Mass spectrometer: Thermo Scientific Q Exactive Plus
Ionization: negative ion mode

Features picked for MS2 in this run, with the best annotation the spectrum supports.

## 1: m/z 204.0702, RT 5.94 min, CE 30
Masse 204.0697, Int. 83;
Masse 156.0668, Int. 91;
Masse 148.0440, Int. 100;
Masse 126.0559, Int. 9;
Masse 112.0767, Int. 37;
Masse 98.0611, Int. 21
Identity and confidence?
Fragment formulas: 156.0668 C7H10NO3-, 148.0440 C5H10NO2S-. Ion formula C8H14NO3S-; adduct and structure open. Class: Carboxylic acids and derivatives. Estimated probability 1.00.

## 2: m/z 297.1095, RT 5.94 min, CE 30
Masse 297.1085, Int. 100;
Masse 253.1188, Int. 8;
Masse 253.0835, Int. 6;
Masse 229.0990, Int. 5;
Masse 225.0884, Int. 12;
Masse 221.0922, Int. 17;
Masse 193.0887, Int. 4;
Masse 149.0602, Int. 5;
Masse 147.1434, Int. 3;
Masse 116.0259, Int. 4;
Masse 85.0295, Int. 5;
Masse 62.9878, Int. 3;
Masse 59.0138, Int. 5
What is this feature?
Tentative composition C13H17N2O6-. Estimated probability 0.79.

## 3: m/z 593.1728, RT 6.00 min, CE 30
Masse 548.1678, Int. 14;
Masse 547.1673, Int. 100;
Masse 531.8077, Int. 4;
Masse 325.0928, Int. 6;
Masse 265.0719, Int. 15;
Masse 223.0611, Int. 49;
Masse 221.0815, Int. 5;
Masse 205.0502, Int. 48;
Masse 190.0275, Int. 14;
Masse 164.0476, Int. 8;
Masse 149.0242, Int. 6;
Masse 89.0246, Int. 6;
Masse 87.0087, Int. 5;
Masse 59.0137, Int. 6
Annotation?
Fragments: 547.1673 C23H31O15-, 265.0719 C13H13O6-, 223.0611 C11H11O5-, 205.0502 C11H9O4-. Level 3: C23H32O15 | [M+HCOO]- | Sibiricose A1 or isomer | COc1cc(C=CC(=O)OCC2OC(OC3(CO)OC(CO)C(O)C3O)C(O)C(O)C2O)cc(OC)c1O. (Cinnamic acids and derivatives)

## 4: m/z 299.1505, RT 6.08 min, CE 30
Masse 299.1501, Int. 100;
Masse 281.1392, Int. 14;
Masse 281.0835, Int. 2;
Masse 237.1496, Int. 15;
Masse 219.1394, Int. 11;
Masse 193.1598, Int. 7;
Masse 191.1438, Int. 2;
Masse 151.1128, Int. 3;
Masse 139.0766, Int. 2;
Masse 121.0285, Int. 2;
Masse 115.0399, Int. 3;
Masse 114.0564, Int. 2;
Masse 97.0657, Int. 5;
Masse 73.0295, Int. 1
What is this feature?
Fragment formulas: 281.1392 C15H21O5-, 237.1496 C14H21O3-, 219.1394 C14H19O2-. Ion C15H23O6-, likely [M-H]- of C15H24O6; structure open. Estimated probability 0.95.
Structure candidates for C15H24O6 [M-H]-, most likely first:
3-[3,5-bis(2-carboxyethyl)cyclohexyl]propanoic acid, O=C(O)CCC1CC(CCC(=O)O)CC(CCC(=O)O)C1: 0.07
CC(O)C1CC(=O)C(CCCCCCC(=O)O)C1C(=O)O: 0.04
other: 0.89

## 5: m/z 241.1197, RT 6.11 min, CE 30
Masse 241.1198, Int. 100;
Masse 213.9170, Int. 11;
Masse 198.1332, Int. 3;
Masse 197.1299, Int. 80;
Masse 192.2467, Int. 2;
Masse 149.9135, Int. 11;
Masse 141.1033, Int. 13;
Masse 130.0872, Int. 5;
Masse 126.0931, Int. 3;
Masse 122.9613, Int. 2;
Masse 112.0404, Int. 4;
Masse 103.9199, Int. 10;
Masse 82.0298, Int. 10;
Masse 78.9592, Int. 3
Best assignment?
Ion C11H17N2O4-, likely [M-H]- of C11H18N2O4; structure open. Class: Carboxylic acids and derivatives. Estimated probability 0.96.
Structure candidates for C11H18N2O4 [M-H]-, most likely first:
Pyroglutamylleucine, CC(C)CC(NC(=O)C1CCC(=O)N1)C(=O)O: 0.41
PyroglutamylIsoleucine, CCC(C)C(NC(=O)C1CCC(=O)N1)C(=O)O: 0.28
2-[(5-oxopyrrolidine-2-carbonyl)amino]hexanoic acid, CCCCC(NC(=O)C1CCC(=O)N1)C(=O)O: 0.05
other: 0.26

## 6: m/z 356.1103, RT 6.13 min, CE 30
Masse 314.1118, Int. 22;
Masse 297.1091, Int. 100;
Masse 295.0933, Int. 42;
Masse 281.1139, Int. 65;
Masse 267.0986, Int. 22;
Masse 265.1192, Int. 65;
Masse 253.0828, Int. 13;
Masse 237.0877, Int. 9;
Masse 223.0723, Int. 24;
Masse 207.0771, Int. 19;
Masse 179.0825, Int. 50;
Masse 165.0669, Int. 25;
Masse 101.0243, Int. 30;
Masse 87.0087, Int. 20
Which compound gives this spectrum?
Peaks explained: 297.1091 C13H17N2O6-, 265.1192 C13H17N2O4-. Formula only (level 4): C14H19N3O8, [M-H]-.

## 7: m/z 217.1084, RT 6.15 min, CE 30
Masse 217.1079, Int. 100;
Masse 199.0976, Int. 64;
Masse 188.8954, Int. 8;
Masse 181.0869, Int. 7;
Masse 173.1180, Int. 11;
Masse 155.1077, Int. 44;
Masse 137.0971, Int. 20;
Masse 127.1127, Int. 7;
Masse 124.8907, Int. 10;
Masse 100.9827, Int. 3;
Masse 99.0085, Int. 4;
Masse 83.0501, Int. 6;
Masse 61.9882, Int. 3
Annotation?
Ion formula C10H17O5-; adduct and structure open. Estimated probability 1.00.

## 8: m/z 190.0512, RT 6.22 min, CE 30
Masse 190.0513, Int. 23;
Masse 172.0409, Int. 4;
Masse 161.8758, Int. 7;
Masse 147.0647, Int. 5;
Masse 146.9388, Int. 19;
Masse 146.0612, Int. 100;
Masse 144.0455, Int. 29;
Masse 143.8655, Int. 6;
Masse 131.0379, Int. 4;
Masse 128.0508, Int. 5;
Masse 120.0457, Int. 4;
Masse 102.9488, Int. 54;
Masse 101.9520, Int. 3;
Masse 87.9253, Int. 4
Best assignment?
Ion formula C10H8NO3-; adduct and structure open. Class: Indoles and derivatives. Estimated probability 1.00.

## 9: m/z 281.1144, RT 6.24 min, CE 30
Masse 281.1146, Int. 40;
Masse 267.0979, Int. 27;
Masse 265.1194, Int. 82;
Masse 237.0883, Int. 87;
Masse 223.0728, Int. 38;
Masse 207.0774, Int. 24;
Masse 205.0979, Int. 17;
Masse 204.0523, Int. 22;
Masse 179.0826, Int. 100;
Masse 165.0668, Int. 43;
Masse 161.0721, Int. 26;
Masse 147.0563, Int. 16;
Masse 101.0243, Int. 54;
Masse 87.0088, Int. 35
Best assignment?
Tentative composition C13H17N2O5-. Estimated probability 0.87.

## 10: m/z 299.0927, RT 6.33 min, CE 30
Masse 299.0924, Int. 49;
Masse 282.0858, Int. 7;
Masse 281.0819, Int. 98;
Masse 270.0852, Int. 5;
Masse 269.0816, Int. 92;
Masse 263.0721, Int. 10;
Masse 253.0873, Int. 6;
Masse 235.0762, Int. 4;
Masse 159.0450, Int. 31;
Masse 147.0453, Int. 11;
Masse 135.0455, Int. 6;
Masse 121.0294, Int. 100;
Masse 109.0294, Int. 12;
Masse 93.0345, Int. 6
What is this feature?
Ion formula C17H15O5-; adduct and structure open. Estimated probability 1.00.

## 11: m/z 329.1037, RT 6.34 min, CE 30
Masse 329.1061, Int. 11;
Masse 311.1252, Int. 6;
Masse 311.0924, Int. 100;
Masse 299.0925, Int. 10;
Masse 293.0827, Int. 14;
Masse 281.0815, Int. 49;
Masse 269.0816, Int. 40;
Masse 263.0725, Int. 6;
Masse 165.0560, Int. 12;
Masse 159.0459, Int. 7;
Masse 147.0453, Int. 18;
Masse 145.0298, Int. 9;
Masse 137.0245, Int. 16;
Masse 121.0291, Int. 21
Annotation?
Ion formula C18H17O6-; adduct and structure open. Estimated probability 1.00.

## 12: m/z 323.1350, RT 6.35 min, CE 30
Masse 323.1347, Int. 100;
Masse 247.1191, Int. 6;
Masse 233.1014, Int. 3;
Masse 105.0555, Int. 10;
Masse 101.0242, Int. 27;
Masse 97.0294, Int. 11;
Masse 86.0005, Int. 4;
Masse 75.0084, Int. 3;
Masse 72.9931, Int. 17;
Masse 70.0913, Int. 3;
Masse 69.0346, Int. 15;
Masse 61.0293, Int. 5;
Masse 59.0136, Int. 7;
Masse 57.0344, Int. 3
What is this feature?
Ion formula C13H23O9-; adduct and structure open. Estimated probability 0.99.

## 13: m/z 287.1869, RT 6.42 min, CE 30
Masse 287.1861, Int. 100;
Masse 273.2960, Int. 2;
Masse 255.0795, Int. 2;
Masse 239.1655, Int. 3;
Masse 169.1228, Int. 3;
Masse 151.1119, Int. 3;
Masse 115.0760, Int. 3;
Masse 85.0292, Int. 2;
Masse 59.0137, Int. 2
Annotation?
Ion formula C15H27O5-; adduct and structure open. Estimated probability 0.93.

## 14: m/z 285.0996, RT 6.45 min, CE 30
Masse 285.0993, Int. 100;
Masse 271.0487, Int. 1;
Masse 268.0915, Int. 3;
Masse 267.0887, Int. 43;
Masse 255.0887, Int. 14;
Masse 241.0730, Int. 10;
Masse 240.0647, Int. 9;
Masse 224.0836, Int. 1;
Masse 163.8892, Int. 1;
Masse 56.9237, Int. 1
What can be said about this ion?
Ion C14H13N4O3-, likely [M-H]- of C14H14N4O3; structure open. Estimated probability 0.99.
Structure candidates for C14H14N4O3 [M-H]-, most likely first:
10-(2-hydroxyethyl)-7,8-dimethylbenzo[g]pteridine-2,4-dione, Cc1cc2nc3c(=O)[nH]c(=O)nc-3n(CCO)c2cc1C: 0.48
O=c1[nH]c(O)cc2nn(-c3ccccc3)c(NCCO)c12: 0.04
other: 0.48

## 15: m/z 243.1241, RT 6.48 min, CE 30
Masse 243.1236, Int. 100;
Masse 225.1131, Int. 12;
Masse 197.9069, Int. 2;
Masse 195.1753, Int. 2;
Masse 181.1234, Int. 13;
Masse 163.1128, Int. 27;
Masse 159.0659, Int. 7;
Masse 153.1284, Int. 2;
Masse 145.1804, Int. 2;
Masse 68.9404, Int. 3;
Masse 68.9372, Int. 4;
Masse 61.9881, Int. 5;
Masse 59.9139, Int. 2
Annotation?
Ion formula C12H19O5-; adduct and structure open. Estimated probability 1.00.

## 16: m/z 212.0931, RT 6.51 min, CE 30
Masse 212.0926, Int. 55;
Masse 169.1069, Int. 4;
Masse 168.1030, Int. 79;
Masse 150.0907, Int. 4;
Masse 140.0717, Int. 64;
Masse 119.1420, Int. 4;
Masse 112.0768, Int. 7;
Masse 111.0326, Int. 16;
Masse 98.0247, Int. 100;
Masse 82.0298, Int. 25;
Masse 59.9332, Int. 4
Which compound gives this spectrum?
Ion formula C10H14NO4-; adduct and structure open. Class: Carboxylic acids and derivatives. Estimated probability 1.00.

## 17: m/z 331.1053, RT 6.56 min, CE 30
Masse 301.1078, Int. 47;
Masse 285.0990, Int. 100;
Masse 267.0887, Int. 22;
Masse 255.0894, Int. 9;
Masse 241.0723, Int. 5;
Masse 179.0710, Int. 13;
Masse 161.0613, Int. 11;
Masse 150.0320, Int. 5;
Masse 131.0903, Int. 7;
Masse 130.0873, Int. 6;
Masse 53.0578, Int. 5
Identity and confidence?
Ion formula C15H15N4O5-; adduct and structure open. This ion alone may not settle the call. Estimated probability 0.92.

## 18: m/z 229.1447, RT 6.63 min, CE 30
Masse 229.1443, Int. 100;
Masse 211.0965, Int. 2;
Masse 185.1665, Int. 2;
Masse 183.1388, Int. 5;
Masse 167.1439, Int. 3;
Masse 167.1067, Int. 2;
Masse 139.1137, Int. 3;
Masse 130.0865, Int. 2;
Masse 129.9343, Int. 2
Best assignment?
Assigned ions: 183.1388 C11H19O2-, 167.1439 C11H19O-, 167.1067 C10H15O2-, 139.1137 C9H15O-. Ion formula C12H21O4-; adduct and structure open. Estimated probability 1.00.

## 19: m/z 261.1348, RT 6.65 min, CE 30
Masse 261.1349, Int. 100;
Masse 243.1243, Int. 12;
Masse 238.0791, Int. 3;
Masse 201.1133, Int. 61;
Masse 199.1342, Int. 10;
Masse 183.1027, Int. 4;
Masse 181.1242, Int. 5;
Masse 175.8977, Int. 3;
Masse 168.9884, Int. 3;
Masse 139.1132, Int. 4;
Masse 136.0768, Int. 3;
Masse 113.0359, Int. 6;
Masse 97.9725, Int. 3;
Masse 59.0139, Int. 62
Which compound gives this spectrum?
Ion formula C12H21O6-; adduct and structure open. Estimated probability 1.00.

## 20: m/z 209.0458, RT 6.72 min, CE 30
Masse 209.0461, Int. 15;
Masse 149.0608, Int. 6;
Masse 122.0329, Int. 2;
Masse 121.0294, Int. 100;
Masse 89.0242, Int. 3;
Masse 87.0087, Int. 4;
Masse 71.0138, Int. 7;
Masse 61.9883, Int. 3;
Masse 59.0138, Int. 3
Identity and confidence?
Assigned ions: 121.0294 C7H5O2-, 87.0087 C3H3O3-, 71.0138 C3H3O2-. Ion formula C10H9O5-; adduct and structure open. Class: Benzene and substituted derivatives. Estimated probability 0.99.

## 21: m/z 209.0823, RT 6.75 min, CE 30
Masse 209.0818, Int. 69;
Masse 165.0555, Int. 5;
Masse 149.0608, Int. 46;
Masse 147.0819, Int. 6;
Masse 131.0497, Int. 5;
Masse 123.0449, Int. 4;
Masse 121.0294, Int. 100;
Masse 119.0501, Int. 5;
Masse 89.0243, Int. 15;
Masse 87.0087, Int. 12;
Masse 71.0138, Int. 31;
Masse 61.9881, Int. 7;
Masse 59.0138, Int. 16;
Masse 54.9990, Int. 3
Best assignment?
Fragments: 149.0608 C9H9O2-, 121.0294 C7H5O2-, 71.0138 C3H3O2-, 59.0138 C2H3O2-. Ion formula C11H13O4-; adduct and structure open. Estimated probability 0.98.

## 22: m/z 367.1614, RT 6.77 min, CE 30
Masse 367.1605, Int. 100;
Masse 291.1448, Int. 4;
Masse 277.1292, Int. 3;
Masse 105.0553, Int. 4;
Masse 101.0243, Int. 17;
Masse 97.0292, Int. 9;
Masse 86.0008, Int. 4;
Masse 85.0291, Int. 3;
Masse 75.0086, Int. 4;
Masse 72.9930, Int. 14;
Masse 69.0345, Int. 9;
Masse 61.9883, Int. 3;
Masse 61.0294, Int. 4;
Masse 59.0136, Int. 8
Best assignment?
Fragment formulas: 101.0243 C4H5O3-, 72.9930 C2HO3-, 69.0345 C4H5O-. Ion formula C15H27O10-; adduct and structure open. Estimated probability 0.99.

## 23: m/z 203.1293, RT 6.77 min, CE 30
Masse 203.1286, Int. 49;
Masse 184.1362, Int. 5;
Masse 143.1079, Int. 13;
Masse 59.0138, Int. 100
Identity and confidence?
Ion formula C10H19O4-; adduct and structure open. Estimated probability 0.98.

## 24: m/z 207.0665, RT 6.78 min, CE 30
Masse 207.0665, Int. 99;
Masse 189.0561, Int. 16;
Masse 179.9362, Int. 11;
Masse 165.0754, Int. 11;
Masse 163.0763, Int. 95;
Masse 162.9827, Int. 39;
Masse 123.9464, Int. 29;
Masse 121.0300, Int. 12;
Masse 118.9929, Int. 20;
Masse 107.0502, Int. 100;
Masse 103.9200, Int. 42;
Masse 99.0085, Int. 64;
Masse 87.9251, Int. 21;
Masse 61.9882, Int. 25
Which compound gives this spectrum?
Ion formula C11H11O4-; adduct and structure open. Estimated probability 1.00.

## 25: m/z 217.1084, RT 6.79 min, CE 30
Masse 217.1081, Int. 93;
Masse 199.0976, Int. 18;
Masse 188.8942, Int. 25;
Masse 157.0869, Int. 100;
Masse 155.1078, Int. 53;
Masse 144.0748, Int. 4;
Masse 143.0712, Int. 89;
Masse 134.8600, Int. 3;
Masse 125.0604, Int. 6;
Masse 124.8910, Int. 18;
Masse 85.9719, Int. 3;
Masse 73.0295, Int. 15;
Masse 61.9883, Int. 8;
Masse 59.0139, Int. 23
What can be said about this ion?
Ion formula C10H17O5-; adduct and structure open. Estimated probability 1.00.

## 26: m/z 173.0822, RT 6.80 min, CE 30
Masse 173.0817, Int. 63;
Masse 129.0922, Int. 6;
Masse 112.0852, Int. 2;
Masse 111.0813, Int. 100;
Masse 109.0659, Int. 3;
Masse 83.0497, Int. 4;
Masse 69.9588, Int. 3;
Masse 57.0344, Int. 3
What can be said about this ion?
Losses: CO2 (carbon dioxide) to 129.0922. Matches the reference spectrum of Suberic acid. Formula C8H14O4, ion [M-H]-, structure C(CCCCCC(=O)O)C(=O)O. Compound class: Lipids and lipid-like molecules / Fatty Acyls.

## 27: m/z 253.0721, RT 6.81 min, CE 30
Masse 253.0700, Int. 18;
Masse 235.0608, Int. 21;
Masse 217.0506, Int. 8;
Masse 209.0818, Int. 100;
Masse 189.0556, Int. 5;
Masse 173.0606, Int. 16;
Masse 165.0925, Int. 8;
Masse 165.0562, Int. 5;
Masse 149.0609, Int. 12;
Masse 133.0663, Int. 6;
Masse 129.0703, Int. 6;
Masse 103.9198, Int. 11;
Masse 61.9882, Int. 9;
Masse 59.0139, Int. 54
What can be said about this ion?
Ion formula C12H13O6-; adduct and structure open. Class: Phenylpropanoic acids. Estimated probability 1.00.

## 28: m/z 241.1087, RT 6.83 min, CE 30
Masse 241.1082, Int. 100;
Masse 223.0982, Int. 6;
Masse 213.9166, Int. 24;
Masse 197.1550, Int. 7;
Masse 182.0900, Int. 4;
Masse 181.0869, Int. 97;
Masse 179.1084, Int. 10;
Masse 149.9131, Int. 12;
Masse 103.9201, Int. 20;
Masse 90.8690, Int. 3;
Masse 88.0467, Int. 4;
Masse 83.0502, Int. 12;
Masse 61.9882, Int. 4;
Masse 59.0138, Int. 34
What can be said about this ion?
Ion formula C12H17O5-; adduct and structure open. Estimated probability 1.00.

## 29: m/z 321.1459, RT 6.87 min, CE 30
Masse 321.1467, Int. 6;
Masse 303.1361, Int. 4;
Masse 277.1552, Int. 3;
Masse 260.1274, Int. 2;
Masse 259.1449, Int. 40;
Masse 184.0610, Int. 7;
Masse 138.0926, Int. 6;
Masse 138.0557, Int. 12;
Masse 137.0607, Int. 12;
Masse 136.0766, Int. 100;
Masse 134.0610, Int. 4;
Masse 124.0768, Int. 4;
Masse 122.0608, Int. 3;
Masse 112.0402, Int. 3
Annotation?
Peaks explained: 259.1449 C15H19N2O2-, 184.0610 C8H10NO4-, 138.0926 C8H12NO-, 138.0557 C7H8NO2-, 137.0607 C8H9O2-, 136.0766 C8H10NO-. Ion C16H21N2O5-, likely [M-H]- of C16H22N2O5; structure open. Estimated probability 0.87.

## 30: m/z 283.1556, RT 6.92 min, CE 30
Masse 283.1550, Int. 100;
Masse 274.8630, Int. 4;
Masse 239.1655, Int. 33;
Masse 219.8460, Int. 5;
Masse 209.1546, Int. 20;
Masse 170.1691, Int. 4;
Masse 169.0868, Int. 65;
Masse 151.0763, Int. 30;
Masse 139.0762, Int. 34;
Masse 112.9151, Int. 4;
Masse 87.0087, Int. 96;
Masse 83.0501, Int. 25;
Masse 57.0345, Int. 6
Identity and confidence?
Fragments: 169.0868 C9H13O3-, 87.0087 C3H3O3-. Ion C15H23O5-, likely [M-H]- of C15H24O5; structure open. Estimated probability 0.94.
Structure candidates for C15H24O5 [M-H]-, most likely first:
Dihydroartemisinin, CC1CCC2C(C)C(O)OC3OC4(C)CCC1C32OO4: 0.22
other: 0.78

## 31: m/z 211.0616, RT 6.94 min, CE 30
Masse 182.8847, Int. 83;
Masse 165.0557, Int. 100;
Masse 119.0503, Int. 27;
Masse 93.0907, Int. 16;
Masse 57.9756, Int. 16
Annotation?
Ion formula C10H11O5-; adduct and structure open. Estimated probability 1.00.

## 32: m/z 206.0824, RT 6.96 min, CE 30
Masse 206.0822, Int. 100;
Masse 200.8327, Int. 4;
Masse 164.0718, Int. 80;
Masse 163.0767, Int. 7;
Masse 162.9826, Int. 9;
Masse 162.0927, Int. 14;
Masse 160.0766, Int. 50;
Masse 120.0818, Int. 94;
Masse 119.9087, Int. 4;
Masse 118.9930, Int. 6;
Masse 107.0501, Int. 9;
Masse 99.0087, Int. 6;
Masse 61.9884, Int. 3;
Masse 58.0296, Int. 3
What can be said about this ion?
Assigned ions: 164.0718 C9H10NO2-, 160.0766 C10H10NO-, 120.0818 C8H10N-. Ion formula C11H12NO3-; adduct and structure open. Estimated probability 1.00.

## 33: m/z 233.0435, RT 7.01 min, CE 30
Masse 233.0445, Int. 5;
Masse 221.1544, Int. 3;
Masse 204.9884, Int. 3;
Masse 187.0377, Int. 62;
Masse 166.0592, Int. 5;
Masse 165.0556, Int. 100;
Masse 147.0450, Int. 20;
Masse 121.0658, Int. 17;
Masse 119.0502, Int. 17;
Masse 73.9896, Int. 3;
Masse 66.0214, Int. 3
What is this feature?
Ion formula C10H10NaO5-; adduct and structure open. This ion alone may not settle the call. Estimated probability 0.98.
